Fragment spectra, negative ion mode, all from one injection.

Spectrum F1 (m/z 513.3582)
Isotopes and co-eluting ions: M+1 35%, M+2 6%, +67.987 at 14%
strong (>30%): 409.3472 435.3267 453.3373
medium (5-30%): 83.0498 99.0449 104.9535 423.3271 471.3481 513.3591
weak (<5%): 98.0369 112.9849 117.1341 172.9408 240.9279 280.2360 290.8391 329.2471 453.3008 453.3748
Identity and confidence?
Tentative composition C32H49O5-. (p = 0.83). Retention 5.8 min. Energy setting: 30.
Annotated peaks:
83.0498 C5H7O-
99.0449 C5H7O2-
409.3472 C29H45O- (loss of C3H4O4)
423.3271 C29H43O2- (loss of C3H6O3)
435.3267 C30H43O2- (loss of C2H6O3)
453.3373 C30H45O3- (loss of C2H4O2)
471.3481 C30H47O4- (loss of C2H2O)
513.3591 C32H49O5- precursor

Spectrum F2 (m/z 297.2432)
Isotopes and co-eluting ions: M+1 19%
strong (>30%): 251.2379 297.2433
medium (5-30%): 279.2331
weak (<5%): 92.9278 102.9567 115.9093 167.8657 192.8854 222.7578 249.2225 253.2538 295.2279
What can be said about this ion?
The ion is C18H33O3-. Class: Fatty Acyls. Possibly formed in the source. (p = 1.00). Retention 5.2 min. Energy setting: 30.
Annotated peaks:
251.2379 C17H31O- (loss of CH2O2)
279.2331 C18H31O2- (loss of H2O)
297.2433 C18H33O3- precursor

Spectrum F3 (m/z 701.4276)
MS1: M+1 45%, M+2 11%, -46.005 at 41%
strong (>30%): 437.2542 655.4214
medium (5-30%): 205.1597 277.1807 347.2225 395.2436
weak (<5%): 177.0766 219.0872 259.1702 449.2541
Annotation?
The ion is C40H61O10-. (p = 0.98). Retention 4.9 min. Energy setting: 30.
Annotated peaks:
205.1597 C14H21O-
277.1807 C17H25O3-
347.2225 C21H31O4-
395.2436 C22H35O6-
437.2542 C24H37O7-
655.4214 C39H59O8- (loss of CH2O2)

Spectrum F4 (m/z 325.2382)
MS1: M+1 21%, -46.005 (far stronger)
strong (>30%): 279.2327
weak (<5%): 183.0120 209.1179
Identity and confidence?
The ion is C19H33O4-. (p = 1.00). Retention 5.9 min. Energy setting: 30.
Annotated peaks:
279.2327 C18H31O2- (loss of CH2O2)

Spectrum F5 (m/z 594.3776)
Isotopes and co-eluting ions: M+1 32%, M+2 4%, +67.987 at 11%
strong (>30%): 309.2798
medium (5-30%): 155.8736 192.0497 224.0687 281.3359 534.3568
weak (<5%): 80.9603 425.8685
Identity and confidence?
[M+HCOO]- of LPC 20:1, C28H56NO7P (rule-based lipid annotation). Double-bond position and branching are not determined. Retention 5.5 min. Energy setting: 30.
Annotated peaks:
224.0687 C7H15NO5P-
309.2798 C20H37O2-
534.3568 C27H53NO7P- (loss of C2H4O2)

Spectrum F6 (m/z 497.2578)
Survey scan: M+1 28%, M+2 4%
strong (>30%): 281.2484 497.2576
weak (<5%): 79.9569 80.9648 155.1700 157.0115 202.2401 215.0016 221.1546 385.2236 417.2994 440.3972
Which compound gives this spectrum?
C26H41O7S-; most likely C26H42O7S as [M-H]-. No structure assigned. (p = 0.88). Retention 5.1 min. Energy setting: 30.
Annotated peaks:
281.2484 C18H33O2-
497.2576 C26H41O7S- precursor

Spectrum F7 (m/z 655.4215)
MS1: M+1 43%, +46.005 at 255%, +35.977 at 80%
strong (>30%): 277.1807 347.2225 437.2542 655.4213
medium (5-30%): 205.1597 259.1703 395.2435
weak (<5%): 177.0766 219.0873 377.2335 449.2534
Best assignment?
The ion is C39H59O8-. Class: Benzene and substituted derivatives. (p = 1.00). Retention 4.9 min. Energy setting: 30.
Annotated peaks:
177.0766 C7H13O5-
205.1597 C14H21O-
219.0873 C9H15O6-
259.1703 C17H23O2-
277.1807 C17H25O3-
347.2225 C21H31O4-
395.2435 C22H35O6-
437.2542 C24H37O7-
449.2534 C25H37O7-
655.4213 C39H59O8- precursor

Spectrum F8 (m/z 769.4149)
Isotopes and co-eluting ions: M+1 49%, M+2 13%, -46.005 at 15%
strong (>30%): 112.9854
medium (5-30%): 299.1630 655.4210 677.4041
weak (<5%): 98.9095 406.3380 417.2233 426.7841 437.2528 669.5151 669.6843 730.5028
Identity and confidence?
The ion is C41H60F3O10-. Class: Benzene and substituted derivatives. This ion alone may not settle the call. (p = 0.97). Retention 5.0 min. Energy setting: 30.
Annotated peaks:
112.9854 C2F3O2-

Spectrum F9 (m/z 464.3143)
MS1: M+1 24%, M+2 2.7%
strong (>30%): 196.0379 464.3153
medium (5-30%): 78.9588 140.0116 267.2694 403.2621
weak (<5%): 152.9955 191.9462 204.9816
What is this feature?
The ion is C23H47NO6P-. Class: Glycerophospholipids. (p = 1.00). Retention 5.9 min. Energy setting: 30.
Annotated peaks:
78.9588 O3P-
140.0116 C2H7NO4P-
196.0379 C5H11NO5P-
267.2694 C18H35O- (loss of C5H12NO5P)
403.2621 C21H40O5P- (loss of C2H7NO)
464.3153 C23H47NO6P- precursor

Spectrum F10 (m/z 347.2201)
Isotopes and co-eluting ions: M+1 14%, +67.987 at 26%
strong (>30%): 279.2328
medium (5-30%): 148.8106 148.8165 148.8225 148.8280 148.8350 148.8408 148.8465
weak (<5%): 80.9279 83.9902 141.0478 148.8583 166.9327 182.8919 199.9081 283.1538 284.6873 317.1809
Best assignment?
The ion is C19H32NaO4-. This ion alone may not settle the call. (p = 0.94). Retention 5.9 min. Energy setting: 30.
Annotated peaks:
279.2328 C18H31O2- (loss of CHNaO2)

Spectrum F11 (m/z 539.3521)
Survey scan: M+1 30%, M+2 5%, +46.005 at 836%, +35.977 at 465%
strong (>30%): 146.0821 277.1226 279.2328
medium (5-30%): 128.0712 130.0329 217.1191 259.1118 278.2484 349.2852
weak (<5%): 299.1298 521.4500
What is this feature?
C29H51N2O5S-; most likely C29H52N2O5S as [M-H]-. No structure assigned. Class: Fatty Acyls. (p = 0.97). Retention 5.4 min. Energy setting: 30.
Candidates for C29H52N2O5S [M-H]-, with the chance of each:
CCCCCC=CCC=CCCCCCCCC(=O)SCCNC(=O)CCNC(=O)C(O)C(C)(C)CO (in silico) 14%
CCCCCC=CCC=CCCCCCCCC(=O)OCC(C)(C)C(O)C(=O)NCCC(=O)NCCS (in silico) 5%
not listed 81%
Annotated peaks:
128.0712 C6H10NO2-
130.0329 C5H8NOS-
146.0821 C6H12NO3-
217.1191 C9H17N2O4-
278.2484 C18H32NO-
279.2328 C18H31O2-
349.2852 C21H37N2O2- (loss of C8H14O3S)

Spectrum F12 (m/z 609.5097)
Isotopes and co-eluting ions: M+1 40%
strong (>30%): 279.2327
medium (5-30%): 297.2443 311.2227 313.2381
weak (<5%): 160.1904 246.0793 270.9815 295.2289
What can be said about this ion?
Tentative composition C37H69O6-. (p = 0.78). Retention 5.9 min. Energy setting: 30.
Annotated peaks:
279.2327 C18H31O2-
297.2443 C18H33O3-
311.2227 C18H31O4-
313.2381 C18H33O4-

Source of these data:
Species: Helicoverpa armigera
Mass spectrometer: Thermo Fusion Tribrid Orbitrap
Sample: medium: artificial diet; material: whole larvae; treatment: artificial diet with rCanPI-7 protease inhibitor; time: early response (0.5-6 h); method: negative mode; sample source: Early
Title: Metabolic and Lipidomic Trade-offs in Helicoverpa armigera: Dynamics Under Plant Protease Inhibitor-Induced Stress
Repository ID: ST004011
